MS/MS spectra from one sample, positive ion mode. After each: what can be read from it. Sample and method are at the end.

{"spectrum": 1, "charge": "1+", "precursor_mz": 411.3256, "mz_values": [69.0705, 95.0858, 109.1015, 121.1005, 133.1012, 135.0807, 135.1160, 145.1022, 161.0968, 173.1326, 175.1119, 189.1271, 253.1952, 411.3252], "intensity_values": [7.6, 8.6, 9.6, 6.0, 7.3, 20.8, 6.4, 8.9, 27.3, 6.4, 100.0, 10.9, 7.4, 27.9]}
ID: Composition C28H43O2+; not identified further. Likely class: Prenol lipids. Confidence 0.99. tR 338 s.
Fragment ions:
- 411.3252: precursor
- 253.1952: C19H25+ loss of C9H18O2
- 189.1271: C13H17O+
- 175.1119: C12H15O+
- 173.1326: C13H17+
- 161.0968: C11H13O+
- 145.1022: C11H13+
- 135.0807: C9H11O+
- 133.1012: C10H13+
- 121.1005: C9H13+
- 109.1015: C8H13+
- 95.0858: C7H11+
- 69.0705: C5H9+

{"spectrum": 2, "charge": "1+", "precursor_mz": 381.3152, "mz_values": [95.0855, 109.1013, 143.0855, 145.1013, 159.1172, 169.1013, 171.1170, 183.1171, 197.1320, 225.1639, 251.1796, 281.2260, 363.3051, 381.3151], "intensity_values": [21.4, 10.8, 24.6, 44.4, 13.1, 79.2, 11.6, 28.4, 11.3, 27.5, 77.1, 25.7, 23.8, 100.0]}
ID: Composition C27H41O+; not identified further. Confidence 0.99. tR 339 s.
Fragment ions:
- 381.3151: precursor
- 363.3051: C27H39+ loss of H2O
- 281.2260: C21H29+ loss of C6H12O
- 251.1796: C19H23+ loss of C8H18O
- 225.1639: C17H21+ loss of C10H20O
- 197.1320: C15H17+ loss of C12H24O
- 183.1171: C14H15+ loss of C13H26O
- 171.1170: C13H15+
- 169.1013: C13H13+
- 159.1172: C12H15+
- 145.1013: C11H13+
- 143.0855: C11H11+
- 109.1013: C8H13+
- 95.0855: C7H11+

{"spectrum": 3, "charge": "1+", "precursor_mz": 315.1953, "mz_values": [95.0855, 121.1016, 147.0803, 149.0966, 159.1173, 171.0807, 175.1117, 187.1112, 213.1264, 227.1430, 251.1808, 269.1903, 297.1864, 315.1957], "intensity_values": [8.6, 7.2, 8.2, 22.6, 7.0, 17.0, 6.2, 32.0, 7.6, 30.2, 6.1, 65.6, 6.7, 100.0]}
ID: C20H27O3+; most likely C20H26O3 as [M+H]+. No structure assigned. Likely class: Prenol lipids. Confidence 0.94. tR 343 s.
Fragment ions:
- 315.1957: precursor
- 297.1864: C20H25O2+ loss of H2O
- 269.1903: C19H25O+ loss of CH2O2
- 227.1430: C16H19O+ loss of C4H8O2
- 187.1112: C13H15O+ loss of C7H12O2
- 175.1117: C12H15O+ loss of C8H12O2
- 171.0807: C12H11O+ loss of C8H16O2
- 159.1173: C12H15+ loss of C8H12O3
- 149.0966: C10H13O+ loss of C10H14O2
- 147.0803: C10H11O+ loss of C10H16O2
- 121.1016: C9H13+ loss of C11H14O3
- 95.0855: C7H11+

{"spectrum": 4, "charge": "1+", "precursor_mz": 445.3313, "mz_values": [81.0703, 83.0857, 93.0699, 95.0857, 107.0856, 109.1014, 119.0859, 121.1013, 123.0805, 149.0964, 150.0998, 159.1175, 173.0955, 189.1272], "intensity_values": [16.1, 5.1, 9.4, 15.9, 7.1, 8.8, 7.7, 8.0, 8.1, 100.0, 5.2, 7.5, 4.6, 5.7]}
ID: Composition C28H45O4+; not identified further. Confidence 0.92. tR 344 s.
Fragment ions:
- 189.1272: C13H17O+
- 173.0955: C12H13O+
- 159.1175: C12H15+
- 149.0964: C10H13O+
- 123.0805: C8H11O+
- 121.1013: C9H13+
- 119.0859: C9H11+
- 109.1014: C8H13+
- 107.0856: C8H11+
- 95.0857: C7H11+
- 93.0699: C7H9+
- 83.0857: C6H11+
- 81.0703: C6H9+

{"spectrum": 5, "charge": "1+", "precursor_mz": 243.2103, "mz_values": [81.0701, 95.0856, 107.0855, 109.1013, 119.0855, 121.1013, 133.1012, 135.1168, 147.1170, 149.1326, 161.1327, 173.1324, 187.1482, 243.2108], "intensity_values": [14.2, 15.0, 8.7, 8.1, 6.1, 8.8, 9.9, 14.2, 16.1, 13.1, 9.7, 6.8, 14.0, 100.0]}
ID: Composition C18H27+; not identified further. Confidence 1.00. tR 344 s.
Fragment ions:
- 243.2108: precursor
- 187.1482: C14H19+ loss of C4H8
- 173.1324: C13H17+ loss of C5H10
- 161.1327: C12H17+ loss of C6H10
- 149.1326: C11H17+ loss of C7H10
- 147.1170: C11H15+ loss of C7H12
- 135.1168: C10H15+ loss of C8H12
- 133.1012: C10H13+ loss of C8H14
- 121.1013: C9H13+ loss of C9H14
- 119.0855: C9H11+ loss of C9H16
- 109.1013: C8H13+ loss of C10H14
- 107.0855: C8H11+ loss of C10H16
- 95.0856: C7H11+ loss of C11H16
- 81.0701: C6H9+ loss of C12H18

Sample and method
Species: Rattus norvegicus
Instrument: Q Exactive
Preparation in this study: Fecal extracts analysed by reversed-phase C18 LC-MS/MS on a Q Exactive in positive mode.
Setting: chronic disruption of rhythms
Material: feces
Treatment: prebiotic diet
Project: ONR Primary - Rat - fecal
